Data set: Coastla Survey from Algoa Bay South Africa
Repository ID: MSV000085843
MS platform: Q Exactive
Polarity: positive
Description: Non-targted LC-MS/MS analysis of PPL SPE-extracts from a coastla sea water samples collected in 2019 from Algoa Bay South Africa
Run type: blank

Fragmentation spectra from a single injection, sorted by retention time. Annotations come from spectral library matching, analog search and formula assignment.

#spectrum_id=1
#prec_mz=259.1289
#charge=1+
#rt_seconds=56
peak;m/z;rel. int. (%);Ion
1;259.129;100;C11H19N2O5+ precursor
2;244.105;23;C10H16N2O5+•
3;244.081;1;
4;241.120;2;C11H17N2O4+ (H2O lost)
5;223.108;6;C11H15N2O3+ (2 H2O lost)
6;213.087;7;C9H13N2O4+ (C2H6O lost)
7;212.079;3;C9H12N2O4+•
8;185.092;3;C8H13N2O3+ (C3H6O2 lost)
9;184.084;13;C8H12N2O3+•
10;170.081;2;C8H12NO3+ (C3H7NO2 lost)
$$$$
Ion C11H19N2O5+, likely [M+H]+ of C11H18N2O5; structure open. (p = 0.98).
Possible structures for C11H18N2O5 [M+H]+ (probability): aplysiapalythine C, CN=C1CC(O)(CO)CC(NCC(=O)O)=C1OC, p=29%; COC1=C(NC=C(O)CO)CC(O)(CO)CC1=N (in silico), p=6%; other, p=65%

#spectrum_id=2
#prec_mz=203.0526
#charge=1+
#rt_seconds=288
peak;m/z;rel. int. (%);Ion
1;203.052;100;C12H11OS+ precursor
2;186.050;46;C12H10S+•
3;185.042;5;C12H9S+ (H2O lost)
4;125.006;29;C6H5OS+ (*S(=O)c1ccccc1)
5;109.011;5;C6H5S+ (C6H6O lost)
6;97.011;3;C5H5S+
7;94.041;1;
$$$$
[M+H]+, C12H10OS, O=S(c1ccccc1)c1ccccc1, Diphenylsulfoxide [level 2]

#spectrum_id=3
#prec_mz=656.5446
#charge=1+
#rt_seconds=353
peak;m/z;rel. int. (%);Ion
1;656.546;100;C38H74NO7+ precursor
2;474.380;3;C26H52NO6+
3;467.411;4;C29H55O4+
4;446.347;19;C24H48NO6+
5;428.338;9;C24H46NO5+
6;236.172;2;
7;236.149;31;C10H22NO5+
8;162.113;2;C7H16NO3+
9;144.102;6;C7H14NO2+
10;100.113;3;C6H14N+
$$$$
DGTS or DGTA betaine lipid; DGTS 28:0; C38H73NO7; [M+H]+. Only the total of carbons and double bonds is known.

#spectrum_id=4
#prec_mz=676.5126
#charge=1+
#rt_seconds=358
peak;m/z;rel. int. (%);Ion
1;676.515;100;C40H70NO7+ precursor
2;535.471;17;C34H63O4+
3;521.455;4;
4;466.313;5;
5;446.347;8;C24H48NO6+
6;236.151;7;C10H22NO5+
7;184.073;28;
8;100.113;6;C6H14N+
9;93.070;5;C7H9+
10;81.070;7;C6H9+
$$$$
[M+H]+ of DGTS 30:4, C40H69NO7 (rule-based lipid annotation). Sum composition; the individual chains are not resolved.

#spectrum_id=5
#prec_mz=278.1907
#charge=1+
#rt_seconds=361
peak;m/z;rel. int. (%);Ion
1;278.190;100;C20H24N+ precursor
2;233.132;43;C18H17+ (C2H7N lost)
3;218.109;7;C17H14+•
4;205.101;5;C16H13+ (C4H11N lost)
5;191.085;12;C15H11+ (C5H13N lost)
6;155.086;8;C12H11+
7;117.070;21;C9H9+
8;105.070;22;C8H9+
9;91.055;27;C7H7+
10;84.081;5;C5H10N+
$$$$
The ion is C20H24N+. (p = 1.00)
